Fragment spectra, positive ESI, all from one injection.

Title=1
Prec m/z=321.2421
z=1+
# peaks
321.2420 | 1000 C20H33O3+ (precursor),
179.1428 | 578 C12H19O+,
123.0802 | 195 C8H11O+,
265.1796 | 183,
151.1116 | 171 C10H15O+,
303.2308 | 60 C20H31O2+ (loss of H2O),
71.0858 | 49 C5H11+,
81.0699 | 49 C6H9+,
95.0854 | 44 C7H11+,
99.0802 | 43 C6H11O+,
109.0647 | 38 C7H9O+,
121.1011 | 36 C9H13+,
69.0702 | 33 C5H9+,
109.1012 | 31 C8H13+,
119.0852 | 30 C9H11+,
93.0699 | 30 C7H9+,
147.1169 | 29 C11H15+,
107.0856 | 29 C8H11+,
137.0958 | 26 C9H13O+,
135.1166 | 23 C10H15+,
105.0699 | 23 C8H9+,
145.1009 | 22 C11H13+,
139.1115 | 21,
123.1166 | 21 C9H15+,
67.0544 | 20 C5H7+,
187.1478 | 20 C14H19+,
223.1684 | 20,
149.1323 | 19 C11H17+
$$$$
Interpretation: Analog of FA 18:3;O; mass difference +26.0157, +C2H2. Ion C20H33O3+, neutral C20H32O3. The formula is firmer than the structure. Eluted at 6.4 min.

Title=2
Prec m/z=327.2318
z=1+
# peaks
123.0439 | 1000 C7H7O2+,
81.0701 | 901 C6H9+,
95.0855 | 707 C7H11+,
109.1011 | 521 C8H13+,
327.2316 | 492 C22H31O2+ (precursor),
57.0703 | 436 C4H9+,
149.1325 | 420 C11H17+,
121.1012 | 337 C9H13+,
107.0853 | 305 C8H11+,
71.0857 | 303 C5H11+,
83.0858 | 277 C6H11+,
163.0751 | 244 C10H11O2+,
69.0701 | 240 C5H9+,
123.1165 | 238 C9H15+,
135.1166 | 234 C10H15+,
85.1013 | 227 C6H13+,
97.1013 | 215 C7H13+,
163.1479 | 206 C12H19+,
191.1784 | 200 C14H23+,
93.0698 | 175 C7H9+,
67.0545 | 171 C5H7+,
233.2013 | 138,
149.0596 | 121 C9H9O2+,
119.0855 | 116 C9H11+,
55.0547 | 115 C4H7+,
57.0340 | 114 C3H5O+,
175.1483 | 113 C13H19+,
203.1792 | 97 C15H23+
$$$$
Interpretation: Composition C22H31O2+; not identified further. Eluted at 6.4 min.

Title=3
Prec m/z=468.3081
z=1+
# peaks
191.1792 | 1000 C14H23+,
123.0439 | 473 C7H7O2+,
327.2891 | 408 C20H39O3+,
192.1826 | 371,
163.1480 | 347 C12H19+,
95.0855 | 292 C7H11+,
109.1012 | 249 C8H13+,
149.1325 | 238 C11H17+,
163.0753 | 212 C10H11O2+,
190.1713 | 171,
135.1166 | 160 C10H15+,
123.1167 | 153 C9H15+,
121.1009 | 149 C9H13+,
81.0700 | 141 C6H9+,
215.1795 | 100 C16H23+,
119.0853 | 96 C9H11+,
107.0855 | 93 C8H11+,
175.1481 | 88 C13H19+,
137.1322 | 83 C10H17+,
62.0604 | 80 C2H8NO+,
149.0597 | 78 C9H9O2+,
164.1512 | 77,
450.3467 | 75,
97.1011 | 68 C7H13+,
69.0701 | 67 C5H9+,
205.1950 | 66 C15H25+,
177.0907 | 54 C11H13O2+,
451.3543 | 53
$$$$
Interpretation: LPE 17:0, C22H46NO7P, [M+H]+; lysophosphatidylethanolamine by its class-specific fragments. Eluted at 6.4 min.

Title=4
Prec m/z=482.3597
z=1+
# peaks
104.1069 | 1000 C5H14NO+,
58.0655 | 217,
184.0732 | 141 C5H15NO4P+,
482.3609 | 139 C24H53NO6P+ (precursor),
86.0964 | 101 C5H12N+,
327.2890 | 78,
124.9997 | 55 C2H6O4P+,
60.0812 | 37 C3H10N+
$$$$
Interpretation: C24H52NO6P, seen as [M+H]+: LPC O-16:0. Eluted at 6.5 min.

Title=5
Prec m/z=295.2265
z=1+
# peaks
179.1429 | 1000 C12H19O+,
71.0858 | 424 C5H11+,
93.0699 | 419 C7H9+,
135.1167 | 408 C10H15+,
121.1011 | 356 C9H13+,
81.0700 | 352 C6H9+,
99.0804 | 339 C6H11O+,
277.2160 | 337 C18H29O2+ (loss of H2O),
107.0855 | 257 C8H11+,
95.0855 | 249 C7H11+,
67.0545 | 209 C5H7+,
79.0544 | 193 C6H7+,
105.0698 | 181 C8H9+,
119.0855 | 141 C9H11+,
151.1116 | 134 C10H15O+,
91.0542 | 132 C7H7+,
161.1325 | 129 C12H17+,
149.1324 | 116 C11H17+,
109.1012 | 111 C8H13+,
133.1010 | 100 C10H13+,
83.0856 | 83 C6H11+,
69.0702 | 82 C5H9+,
147.1168 | 66 C11H15+,
83.0492 | 62 C5H7O+,
55.0546 | 60 C4H7+,
163.1114 | 58 C11H15O+,
137.0962 | 56 C9H13O+,
131.0857 | 55 C10H11+
$$$$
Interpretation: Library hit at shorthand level: FA 18:3;O | C18H30O3 | [M+H]+. Eluted at 6.5 min.

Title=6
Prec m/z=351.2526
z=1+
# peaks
315.2317 | 1000 C21H31O2+ (loss of 2 H2O),
133.1011 | 879 C10H13+,
165.1272 | 841 C11H17O+,
71.0858 | 812 C5H11+,
99.0804 | 633 C6H11O+,
231.1745 | 420 C16H23O+,
333.2424 | 397 C21H33O3+ (loss of H2O),
91.0542 | 388 C7H7+,
163.1117 | 369 C11H15O+,
297.2213 | 365 C21H29O+ (loss of 3 H2O),
107.0854 | 357 C8H11+,
149.0959 | 343 C10H13O+,
81.0700 | 339 C6H9+,
191.1429 | 333 C13H19O+,
119.0854 | 328 C9H11+,
131.0854 | 318 C10H11+,
145.1010 | 309 C11H13+,
93.0698 | 306 C7H9+,
121.1012 | 284 C9H13+,
97.0649 | 274 C6H9O+,
105.0698 | 271 C8H9+,
79.0544 | 265 C6H7+,
95.0856 | 255 C7H11+,
67.0545 | 249 C5H7+,
135.0802 | 249 C9H11O+,
199.1482 | 207,
217.1589 | 202 C15H21O+,
69.0701 | 195 C5H9+
$$$$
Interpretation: Composition C21H35O4+; not identified further. Eluted at 6.5 min.

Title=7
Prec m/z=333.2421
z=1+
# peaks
165.1273 | 1000 C11H17O+,
333.2425 | 806 C21H33O3+ (precursor),
315.2316 | 621 C21H31O2+ (loss of H2O),
71.0858 | 482 C5H11+,
133.1012 | 437 C10H13+,
163.1118 | 411 C11H15O+,
99.0804 | 405 C6H11O+,
217.1590 | 274 C15H21O+,
81.0699 | 271 C6H9+,
121.1012 | 259 C9H13+,
191.1425 | 257 C13H19O+,
199.1479 | 203 C15H19+,
297.2208 | 200 C21H29O+ (loss of 2 H2O),
145.1012 | 199 C11H13+,
107.0856 | 192 C8H11+,
91.0541 | 180 C7H7+,
231.1748 | 174 C16H23O+,
119.0854 | 173 C9H11+,
93.0698 | 172 C7H9+,
97.0647 | 160 C6H9O+,
159.1166 | 155 C12H15+,
109.0650 | 155 C7H9O+,
79.0544 | 155 C6H7+,
149.0958 | 151 C10H13O+,
67.0546 | 149 C5H7+,
95.0856 | 146 C7H11+,
135.0799 | 146 C9H11O+,
131.0853 | 134 C10H11+
$$$$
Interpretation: Composition C21H33O3+; not identified further. Eluted at 6.5 min.

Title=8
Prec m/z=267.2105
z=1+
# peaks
267.2105 | 1000 C20H27+ (precursor),
211.1479 | 202 C16H19+ (loss of C4H8),
197.1323 | 136 C15H17+ (loss of C5H10),
225.1636 | 130 C17H21+ (loss of C3H6),
183.1166 | 116 C14H15+ (loss of C6H12),
169.1010 | 94 C13H13+ (loss of C7H14),
159.1167 | 88 C12H15+,
157.1011 | 84 C12H13+,
145.1010 | 81 C11H13+,
171.1166 | 77 C13H15+ (loss of C7H12),
173.1324 | 65 C13H17+ (loss of C7H10),
119.0854 | 57 C9H11+,
95.0854 | 56 C7H11+,
109.1011 | 53 C8H13+,
185.1324 | 50 C14H17+ (loss of C6H10),
107.0855 | 49 C8H11+,
133.1010 | 43 C10H13+,
147.1166 | 43 C11H15+,
121.1011 | 42 C9H13+,
105.0698 | 42 C8H9+,
81.0700 | 41 C6H9+,
93.0698 | 39 C7H9+,
155.0854 | 32 C12H11+,
69.0701 | 27 C5H9+,
161.1324 | 26 C12H17+,
199.1475 | 25 C15H19+ (loss of C5H8),
123.1167 | 25 C9H15+,
131.0854 | 25 C10H11+
$$$$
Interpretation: Composition C20H27+; not identified further. Eluted at 6.6 min.

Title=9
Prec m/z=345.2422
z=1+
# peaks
219.1743 | 1000 C15H23O+,
285.2211 | 757 C20H29O+ (loss of C2H4O2),
123.1167 | 694 C9H15+,
119.0855 | 529 C9H11+,
107.0855 | 524 C8H11+,
121.1011 | 519 C9H13+,
133.1011 | 414 C10H13+,
95.0853 | 350 C7H11+,
109.1010 | 337 C8H13+,
159.1169 | 303 C12H15+,
173.1322 | 302 C13H17+,
81.0699 | 299 C6H9+,
135.1166 | 284 C10H15+,
177.1635 | 270 C13H21+,
267.2106 | 268 C20H27+ (loss of C2H6O3),
97.0648 | 267 C6H9O+,
345.2420 | 266 C22H33O3+ (precursor),
189.1633 | 255 C14H21+,
145.1012 | 248 C11H13+,
187.1479 | 248 C14H19+,
161.0959 | 241 C11H13O+,
175.1478 | 227 C13H19+,
93.0698 | 221 C7H9+,
147.1164 | 203 C11H15+,
69.0702 | 198 C5H9+,
201.1633 | 192 C15H21+,
229.1586 | 178 C16H21O+,
211.1481 | 177 C16H19+
$$$$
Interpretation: Composition C22H33O3+; not identified further. Eluted at 6.6 min.

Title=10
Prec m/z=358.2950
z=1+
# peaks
85.0285 | 1000 C4H5O2+,
358.2948 | 421 C20H40NO4+ (precursor),
60.0812 | 101 C3H10N+,
299.2215 | 79 C17H31O4+ (loss of C3H9N)
$$$$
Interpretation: [M+H]+ of CAR 13:0, C20H39NO4 (rule-based lipid annotation). Eluted at 6.6 min.

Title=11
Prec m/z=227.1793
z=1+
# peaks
227.1793 | 1000 C17H23+ (precursor),
171.1167 | 233 C13H15+ (loss of C4H8),
185.1323 | 205 C14H17+ (loss of C3H6),
157.1011 | 203 C12H13+ (loss of C5H10),
143.0854 | 105 C11H11+ (loss of C6H12),
184.1245 | 64 C14H16+•,
199.1479 | 57 C15H19+ (loss of C2H4),
145.1010 | 42 C11H13+ (loss of C6H10),
169.1010 | 41 C13H13+ (loss of C4H10),
133.1009 | 36 C10H13+ (loss of C7H10),
212.1559 | 32 C16H20+•,
156.0933 | 27 C12H12+•,
183.1163 | 26 C14H15+ (loss of C3H8),
119.0854 | 25 C9H11+,
131.0854 | 25 C10H11+ (loss of C7H12),
198.1401 | 23,
69.0702 | 22 C5H9+,
170.1086 | 20,
107.0853 | 20 C8H11+,
142.0777 | 20,
159.1168 | 19 C12H15+ (loss of C5H8),
105.0696 | 17 C8H9+,
83.0856 | 17 C6H11+,
121.1011 | 16 C9H13+,
95.0855 | 13 C7H11+,
147.1166 | 12 C11H15+ (loss of C6H8),
129.0698 | 12 C10H9+ (loss of C7H14),
197.1324 | 11 C15H17+ (loss of C2H6)
$$$$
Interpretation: Composition C17H23+; not identified further. Eluted at 6.6 min.

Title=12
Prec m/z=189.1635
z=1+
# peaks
189.1636 | 1000 C14H21+ (precursor),
119.0855 | 618 C9H11+ (loss of C5H10),
133.1011 | 462 C10H13+ (loss of C4H8),
147.1168 | 374 C11H15+ (loss of C3H6),
105.0699 | 242 C8H9+ (loss of C6H12),
95.0855 | 161 C7H11+ (loss of C7H10),
107.0854 | 118 C8H11+ (loss of C6H10),
81.0700 | 112 C6H9+,
161.1326 | 108 C12H17+ (loss of C2H4),
161.0594 | 84,
93.0699 | 72 C7H9+ (loss of C7H12),
91.0540 | 66 C7H7+ (loss of C7H14),
69.0702 | 63 C5H9+,
121.1011 | 53 C9H13+ (loss of C5H8),
109.1012 | 52 C8H13+ (loss of C6H8),
147.0805 | 52,
145.1012 | 48 C11H13+ (loss of C3H8),
55.0547 | 44 C4H7+,
83.0857 | 44 C6H11+,
171.1170 | 42,
133.0645 | 42,
143.0855 | 37,
146.1089 | 34,
147.0439 | 28,
67.0545 | 26 C5H7+,
79.0544 | 25 C6H7+,
131.0854 | 23,
160.0518 | 21
$$$$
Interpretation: Composition C14H21+; not identified further. Eluted at 6.6 min.

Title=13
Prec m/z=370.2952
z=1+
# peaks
85.0285 | 1000 C4H5O2+,
370.2950 | 455 C21H40NO4+ (precursor),
311.2211 | 161 C18H31O4+ (loss of C3H9N),
60.0812 | 69 C3H10N+,
157.0495 | 62 C7H9O4+,
209.1896 | 44 C14H25O+,
73.0286 | 39,
227.2011 | 32
$$$$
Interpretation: Lipid: CAR 14:1 (C21H39NO4, [M+H]+). Eluted at 6.7 min.

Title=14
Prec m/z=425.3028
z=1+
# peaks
112.9997 | 1000 CH6O4P+,
75.0443 | 335 C3H7O2+,
71.0858 | 243 C5H11+,
57.0703 | 232 C4H9+,
85.1012 | 159 C6H13+,
57.0339 | 47 C3H5O+,
69.0701 | 36,
95.0127 | 35,
83.0856 | 31,
99.1168 | 31
$$$$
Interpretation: Ion C21H46O6P+, likely [M+H]+ of C21H45O6P; structure open. Class: Glycerophospholipids. Eluted at 6.7 min.
Candidates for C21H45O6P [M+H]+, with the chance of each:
CCCCCCCCCCCCCCCCCOCC(O)COP(=O)(O)OC (in silico) 15%
COP(=O)(O)OCC(O)COCCCCCCCCCCCCCCC(C)C (in silico) 3%
CCCCCCCC(C)CCCCCCCCOCC(O)COP(=O)(O)OC (in silico) 3%
none of these 79%

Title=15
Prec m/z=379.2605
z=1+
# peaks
155.0103 | 1000 C3H8O5P+,
98.9841 | 779 H4O4P+,
57.0703 | 153 C4H9+,
71.0858 | 140 C5H11+,
57.0339 | 88 C3H5O+,
85.1012 | 87 C6H13+
$$$$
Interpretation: Ion C19H40O5P+, likely [M+H]+ of C19H39O5P; structure open. Eluted at 6.7 min.

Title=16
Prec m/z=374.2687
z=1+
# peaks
226.1437 | 1000 C12H20NO3+,
374.2687 | 718 C23H36NO3+ (precursor),
86.0965 | 512 C5H12N+,
145.1009 | 301 C11H13+,
107.0855 | 278 C8H11+,
159.1169 | 270 C12H15+,
121.1011 | 262 C9H13+,
105.0697 | 254 C8H9+,
95.0855 | 251 C7H11+,
109.1011 | 240 C8H13+,
119.0852 | 224 C9H11+,
93.0700 | 205 C7H9+,
67.0545 | 205 C5H7+,
126.0909 | 202 C7H12NO+,
173.1334 | 192,
95.0490 | 190 C6H7O+,
147.1163 | 176 C11H15+,
133.1014 | 172 C10H13+,
81.0700 | 165 C6H9+,
140.0375 | 147,
91.0541 | 139 C7H7+,
135.1169 | 134 C10H15+,
131.0855 | 134 C10H11+,
85.0285 | 130 C4H5O2+,
123.1169 | 129 C9H15+,
70.0654 | 122 C4H8N+,
125.0835 | 115,
97.0648 | 112 C6H9O+
$$$$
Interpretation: Ion C23H36NO3+, likely [M+H]+ of C23H35NO3; structure open. Eluted at 6.7 min.

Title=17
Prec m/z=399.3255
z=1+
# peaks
381.3150 | 1000 C27H41O+ (loss of H2O),
69.0702 | 709 C5H9+,
399.3270 | 307 C27H43O2+ (precursor),
111.1167 | 248 C8H15+,
95.0854 | 196 C7H11+,
133.1006 | 151 C10H13+,
253.1945 | 132 C19H25+,
81.0700 | 117 C6H9+,
109.1010 | 98 C8H13+,
159.1168 | 95 C12H15+,
271.2057 | 92 C19H27O+,
363.3041 | 89 C27H39+ (loss of 2 H2O),
251.1794 | 85,
121.1011 | 78 C9H13+,
93.0698 | 68 C7H9+,
188.0706 | 63,
55.0547 | 59 C4H7+,
145.1012 | 58 C11H13+,
119.0854 | 54 C9H11+,
97.0646 | 53 C6H9O+,
131.0848 | 52 C10H11+,
135.1170 | 52 C10H15+,
175.1482 | 50 C13H19+,
155.0859 | 50 C12H11+,
173.1327 | 45 C13H17+,
123.1166 | 45 C9H15+,
107.0853 | 44 C8H11+,
183.1161 | 44 C14H15+
$$$$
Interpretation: Composition C27H43O2+; not identified further. Eluted at 6.7 min.
Candidates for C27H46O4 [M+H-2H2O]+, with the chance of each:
CC(CCCC(C)(C)O)C1CCC2C3CC(=O)C4(O)CC(O)CCC4(C)C3CCC12C 6%
CC(CCCC(C)(C)O)C1CCC2C3CC(=O)C4C(O)C(O)CCC4(C)C3CCC12C 5%
none of these 89%

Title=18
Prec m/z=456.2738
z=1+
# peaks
163.1116 | 1000 C11H15O+,
135.0804 | 611 C9H11O+,
412.2845 | 348 C26H38NO3+ (loss of CO2),
145.1014 | 275 C11H13+,
121.0647 | 262 C8H9O+,
157.0411 | 250,
133.1011 | 238 C10H13+,
121.1012 | 237 C9H13+,
238.1433 | 233 C13H20NO3+,
81.0700 | 214 C6H9+,
382.2232 | 209,
107.0855 | 197 C8H11+,
93.0700 | 190 C7H9+,
438.2643 | 179 C27H36NO4+ (loss of H2O),
149.0960 | 171 C10H13O+,
81.0336 | 161 C5H5O+,
119.0855 | 156 C9H11+,
95.0856 | 155 C7H11+,
127.0388 | 138 C6H7O3+,
200.1279 | 133 C10H18NO3+,
147.1170 | 127 C11H15+,
226.1068 | 126 C11H16NO4+,
168.1013 | 115 C9H14NO2+,
109.1014 | 114 C8H13+,
266.1378 | 113 C14H20NO4+,
105.0697 | 104 C8H9+,
88.0871 | 94,
276.1574 | 93
$$$$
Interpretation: Composition C27H38NO5+; not identified further. Eluted at 6.7 min.

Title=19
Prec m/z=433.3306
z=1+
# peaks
69.0702 | 1000 C5H9+,
111.0804 | 859 C7H11O+,
111.1167 | 561 C8H15+,
83.0856 | 251 C6H11+,
129.0908 | 248 C7H13O2+,
93.0697 | 235 C7H9+,
55.0547 | 146 C4H7+,
135.1166 | 128 C10H15+,
305.2470 | 96 C20H33O2+,
81.0698 | 88 C6H9+,
195.1375 | 85 C12H19O2+,
95.0856 | 85 C7H11+,
109.1013 | 78 C8H13+,
433.3319 | 71 C27H45O4+ (precursor),
133.1012 | 62 C10H13+,
67.0545 | 57 C5H7+,
245.2258 | 56 C18H29+,
193.1214 | 49 C12H17O2+,
123.1166 | 44 C9H15+,
119.0854 | 31,
159.1172 | 31
$$$$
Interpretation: Composition C27H45O4+; not identified further. Eluted at 6.7 min.

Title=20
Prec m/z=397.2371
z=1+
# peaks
135.0803 | 1000 C9H11O+,
397.2364 | 915 C25H33O4+ (precursor),
95.0491 | 776 C6H7O+,
141.0544 | 663 C7H9O3+,
271.2053 | 516 C19H27O+,
161.1323 | 515 C12H17+,
153.0546 | 505 C8H9O3+,
121.1011 | 345 C9H13+,
179.0701 | 345 C10H11O3+,
127.0389 | 336 C6H7O3+,
119.0855 | 288 C9H11+,
149.0960 | 283 C10H13O+,
95.0855 | 271 C7H11+,
379.2256 | 251 C25H31O3+ (loss of H2O),
81.0700 | 251 C6H9+,
179.1430 | 240 C12H19O+,
253.1951 | 236 C19H25+,
81.0335 | 207 C5H5O+,
135.1166 | 205 C10H15+,
109.1011 | 197 C8H13+,
83.0128 | 195 C4H3O2+,
145.1010 | 188 C11H13+,
107.0854 | 176 C8H11+,
105.0698 | 174 C8H9+,
109.0646 | 169 C7H9O+,
177.1635 | 156 C13H21+,
159.1164 | 154 C12H15+,
133.1011 | 151 C10H13+
$$$$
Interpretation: Composition C25H33O4+; not identified further. Eluted at 6.8 min.
Candidates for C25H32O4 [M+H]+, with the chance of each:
CC(=CC=CC(C)C=C1OC(=O)C(C)=C1O)CCCC(C)=CCCc1ccoc1 (in silico) 7%
Ircinianin, CC(=CC1C=C(C)C2CCC(C)C2C12OC(=O)C(C)=C2O)CCCc1ccoc1 4%
none of these 89%

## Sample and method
Source given for the study: environmental samples
Acquired on: Q Exactive
Study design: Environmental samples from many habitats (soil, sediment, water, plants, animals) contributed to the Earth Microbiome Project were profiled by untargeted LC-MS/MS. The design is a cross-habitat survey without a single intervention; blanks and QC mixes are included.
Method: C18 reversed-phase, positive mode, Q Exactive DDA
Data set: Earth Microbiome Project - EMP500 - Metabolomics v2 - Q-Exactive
